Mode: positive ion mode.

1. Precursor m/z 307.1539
[68.9198:2] [71.0861:4](C5H11+) [111.0444:6](C6H7O2+) [127.0391:9](C6H7O3+) [135.1169:2](C10H15+) [145.1015:3](C11H13+) [149.0231:2](C8H5O3+) [151.0752:2](C9H11O2+) [163.1121:6](C11H15O+) [181.1220:45](C11H17O2+) [271.1702:4] [289.1436:21](C17H21O4+) [289.1796:9] [307.1541:100](precursor)
-> Ion C17H23O5+, likely [M+H]+ of C17H22O5; structure open. Observed at 11.7 min.

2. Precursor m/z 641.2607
[67.9550:3] [67.9590:5] [136.0755:2](C8H10NO+ from *C=C1NC(=O)C(C=C)=C1C) [138.0912:6](C8H12NO+) [166.0861:14](C9H12NO2+ from *Cc1[nH]c(C=O)c(C)c1CCO) [309.1251:3] [384.1715:3](C24H22N3O2+) [398.1850:3] [412.1659:4](C25H22N3O3+) [426.1847:3](C31H24NO+) [428.1601:4](C25H22N3O4+) [438.1452:14](C26H20N3O4+) [444.1982:8] [456.1548:56](C26H22N3O5+) [458.1694:8](C23H26N2O8+•) [470.1738:2] [476.1812:25](C26H26N3O6+) [488.1808:22](C27H26N3O6+) [591.2236:6](C34H31N4O6+) [609.2335:14](C34H33N4O7+) [623.2490:14](C35H35N4O7+) [641.2599:100](precursor)
-> C35H36N4O8, seen as [M+H]+. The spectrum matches Cj-PrB, C=CC1=C(C)C(=CC2=NC(=C3c4[nH]c(Cc5[nH]c(C=O)c(C)c5CCO)c(C)c4C(=O)C3C(=O)OC)C(CCC(=O)O)=C2C)NC1=O (MSI level 2). Observed at 12.4 min.

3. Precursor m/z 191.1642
[57.0705:20](C4H9+) [59.0498:100](C3H7O+) [105.0702:6] [105.9632:10] [108.9044:5] [131.0859:9] [149.9307:8] [149.9526:6] [167.9769:16] [173.1322:14]
-> Ion C10H23O3+, likely [M+H]+ of C10H22O3; structure open. Likely class: Organooxygen compounds. Observed at 10.4 min.
Ranked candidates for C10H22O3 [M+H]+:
  0.21 1-(1-butoxypropan-2-yloxy)propan-2-ol, CCCCOCC(C)OCC(C)O
  0.05 3-(3-butoxypropoxy)propan-1-ol, CCCCOCCCOCCCO (in silico)
  0.04 2-(2-butoxypropoxy)propan-1-ol, CCCCOC(C)COC(C)CO
  0.70 not listed

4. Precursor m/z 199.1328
[57.0705:5](C4H9+) [74.0969:20] [85.0652:6](C5H9O+) [95.0859:9](C7H11+) [100.0758:6] [107.0860:9](C8H11+) [111.0443:86](C6H7O2+) [125.0026:9] [125.0597:17](C7H9O2+) [127.0754:5](C7H11O2+) [135.0805:8](C9H11O+) [135.1168:26](C10H15+) [139.0753:5](C8H11O2+) [145.1011:19](C11H13+) [153.1273:9](C10H17O+) [158.0027:10] [158.1541:11] [163.1115:36](C11H15O+) [176.0132:10] [181.1222:100](C11H17O2+)
-> Composition C11H19O3+; not identified further. Observed at 11.4 min.

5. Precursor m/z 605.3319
[97.0649:5](C6H9O+) [121.1014:5](C9H13+) [157.1012:6](C12H13+) [253.1948:31](C19H25+) [271.2053:100](C19H27O+) [355.2616:5] [411.2880:5] [413.3047:8](C27H41O3+) [587.3215:6](C33H47O9+) [605.3307:27](precursor)
-> Composition C33H49O10+; not identified further. Observed at 10.3 min.
Ranked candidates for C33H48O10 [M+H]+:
  0.07 CC1CCC2(OC1)OC1CC3C4CC=C5CC(OC(=O)C(O)C(O)(CC(=O)O)C(=O)O)CCC5(C)C4CCC3(C)C1C2C
  0.06 CC1CCC2(OC1)OC1CC3C4CC=C5CC(OC(=O)CC(O)(C(=O)O)C(O)C(=O)O)CCC5(C)C4CCC3(C)C1C2C
  0.87 not listed

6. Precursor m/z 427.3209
[67.9003:16] [83.0860:5](C6H11+) [121.1011:6](C9H13+) [147.1171:7](C11H15+) [157.1007:5](C12H13+) [253.1947:32](C19H25+) [271.2054:100](C19H27O+) [369.2789:22](C25H37O2+) [409.3126:7] [427.3207:45](precursor)
-> Composition C28H43O3+; not identified further. Likely class: Steroids and steroid derivatives. Observed at 11.6 min.

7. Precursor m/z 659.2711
[150.0912:14](C9H12NO+) [309.1217:4] [428.1583:7] [442.1768:6](C26H24N3O4+) [454.1402:21](C26H20N3O5+) [460.1875:10](C26H26N3O5+) [472.1498:81](C26H22N3O6+) [492.1761:6](C26H26N3O7+) [504.1775:25](C27H26N3O7+) [609.2305:19] [623.2520:7](C35H35N4O7+) [627.2404:5] [641.1546:6] [641.2602:100](C35H37N4O8+) [659.2682:39](precursor)
-> Ion C35H39N4O9+, likely [M+H]+ of C35H38N4O9; structure open. Likely class: Tetrapyrroles and derivatives. Observed at 11.2 min.

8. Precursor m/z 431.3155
[67.8878:9] [85.0652:6](C5H9O+) [113.0599:5](C6H9O2+) [121.1014:7](C9H13+) [147.1169:4](C11H15+) [157.1011:5](C12H13+) [253.1949:32](C19H25+) [271.2054:100](C19H27O+) [355.2636:10](C24H35O2+) [413.3044:64](C27H41O3+) [431.3161:83](precursor)
-> Composition C27H43O4+; not identified further. Likely class: Steroids and steroid derivatives. Observed at 10.8 min.

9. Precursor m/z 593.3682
[61.0290:7](C2H5O2+) [85.0287:15](C4H5O2+) [85.0652:9](C5H9O+) [91.0393:18](C3H7O3+) [97.0286:7](C5H5O2+) [107.0859:5](C8H11+) [109.1013:6](C8H13+) [113.0598:10](C6H9O2+) [121.1014:7](C9H13+) [127.0391:6](C6H7O3+) [131.0855:5](C10H11+) [143.1068:6](C8H15O2+) [145.0496:5](C6H9O4+) [147.1166:9](C11H15+) [157.1012:18](C12H13+) [159.1169:6](C12H15+) [171.1170:5](C13H15+) [253.1948:100](C19H25+) [271.2053:64](C19H27O+) [355.2609:4] [395.2934:9](C27H39O2+) [413.3036:17] [431.3148:34](C27H43O4+) [433.2583:27](C25H37O6+) [517.3171:7](C30H45O7+) [575.3569:67](C33H51O8+) [593.3679:87](precursor)
-> Composition C33H53O9+; not identified further. Likely class: Steroids and steroid derivatives. Observed at 11.4 min.

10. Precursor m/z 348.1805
[109.1014:9](C8H13+) [120.0809:81](C8H10N+) [137.0961:47](C9H13O+) [155.1065:14](C9H15O2+) [165.0909:77](C10H13O2+) [166.0859:20](C9H12NO2+) [183.1014:5](C10H15O3+) [201.1118:7](C10H17O4+) [284.1643:16](C18H22NO2+) [302.1747:100](C18H24NO3+) [330.1696:35](C19H24NO4+) [348.1801:54](precursor)
-> Ion C19H26NO5+, likely [M+H]+ of C19H25NO5; structure open. Likely class: Carboxylic acids and derivatives. Observed at 10.1 min.
Ranked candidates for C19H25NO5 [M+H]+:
  0.11 CC(C(=O)O)C1CCC(C(=O)NC(Cc2ccccc2)C(=O)O)CC1
  0.89 not listed

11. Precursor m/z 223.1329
[105.0701:25](C8H9+) [109.1013:6](C8H13+) [119.0856:8](C9H11+) [135.1168:9](C10H15+) [149.1324:7](C11H17+) [159.1167:65](C12H15+) [161.1323:14](C12H17+) [177.1272:100](C12H17O+) [195.1380:10](C12H19O2+) [205.1221:50](C13H17O2+) [223.1330:36](precursor)
-> Ion C13H19O3+, likely [M+H]+ of C13H18O3; structure open. Observed at 10.5 min.

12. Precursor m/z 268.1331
[121.0649:21](C8H9O+) [131.0491:100](C9H7O+) [268.1328:38](precursor)
-> Composition C17H18NO2+; not identified further. Likely class: Cinnamic acids and derivatives. Observed at 10.3 min.

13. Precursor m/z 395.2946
[81.0700:4](C6H9+) [83.0607:4] [85.0650:12](C5H9O+) [109.1014:7](C8H13+) [121.1013:7](C9H13+) [145.1008:4](C11H13+) [147.1162:5](C11H15+) [159.1166:4](C12H15+) [161.1321:5](C12H17+) [251.1789:4](C19H23+) [253.1948:87](C19H25+) [255.2107:7](C19H27+) [281.2262:16](C21H29+) [359.0416:8] [377.2816:10] [395.2931:100](precursor)
-> Composition C27H39O2+; not identified further. Observed at 11.3 min.

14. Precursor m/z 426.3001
[123.0934:4] [124.8809:5] [132.0092:5] [267.1747:16](C19H23O+) [408.2895:61](C27H38NO2+) [409.2701:7] [426.2987:100](precursor)
-> Composition C27H40NO3+; not identified further. Observed at 10.7 min.

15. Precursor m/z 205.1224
[105.0701:39](C8H9+) [113.9637:4] [119.0856:18](C9H11+) [149.0595:15](C9H9O2+) [159.1166:100](C12H15+) [161.1323:15](C12H17+) [177.1272:14](C12H17O+) [187.1115:4](C13H15O+) [205.1221:59](precursor)
-> Composition C13H17O2+; not identified further. May be an in-source fragment of scan 11. Observed at 10.5 min.

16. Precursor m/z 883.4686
[71.0498:49](C4H7O+) [83.0495:15](C5H7O+) [85.0288:100](C4H5O2+) [87.0443:5](C4H7O2+) [99.0444:4](C5H7O2+) [109.1011:5](C8H13+) [111.0445:19](C6H7O2+) [121.1016:6](C9H13+) [127.0389:8](C6H7O3+) [129.0547:74](C6H9O3+) [145.0494:5](C6H9O4+) [147.0650:23](C6H11O4+) [157.1010:9](C12H13+) [163.0601:8](C6H11O5+) [171.0657:5](C8H11O4+) [239.0913:18](C12H15O5+) [251.1803:6](C19H23+) [253.1947:45](C19H25+) [255.2108:5](C19H27+) [257.1021:7](C12H17O6+) [271.2052:41](C19H27O+) [273.0976:6](C12H17O7+) [275.1118:9](C12H19O7+) [281.2263:4](C21H29+) [283.9149:5] [293.1223:23](C12H21O8+) [309.1172:9](C12H21O9+) [393.2782:15](C27H37O2+) [411.2900:37](C27H39O3+) [429.3004:44](C27H41O4+) [557.3422:6] [591.3484:9] [871.8680:5]
-> Ion C45H71O17+, likely [M+H]+ of C45H70O17; structure open. Likely class: Steroids and steroid derivatives. Observed at 10.1 min.

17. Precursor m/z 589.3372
[67.9407:21] [85.0289:6](C4H5O2+) [109.1016:5](C8H13+) [113.0599:7](C6H9O2+) [136.8543:5] [157.1014:10](C12H13+) [180.7867:4] [200.8167:5] [253.1947:32](C19H25+) [271.2054:100](C19H27O+) [271.2327:8] [283.6865:4] [355.2628:15](C24H35O2+) [571.3254:36](C33H47O8+) [589.3360:49](precursor)
-> Composition C33H49O9+; not identified further. Observed at 10.9 min.

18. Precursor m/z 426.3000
[67.9017:4] [267.1740:30](C19H23O+) [379.2648:4] [408.2893:84](C27H38NO2+) [409.2749:8](C27H37O3+) [426.2995:100](precursor)
-> Composition C27H40NO3+; not identified further. Observed at 11.6 min.

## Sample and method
Organism: Solanum pseudoquina
Acquired on: Q Exactive Plus
Preparation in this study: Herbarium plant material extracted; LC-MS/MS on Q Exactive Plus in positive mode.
Material: herbarium plant specimen
Method: positive mode, Q Exactive Plus
Data set: RFA Herbarium Solanum samples 2018
Keywords: Solanum, Herbarium
MassIVE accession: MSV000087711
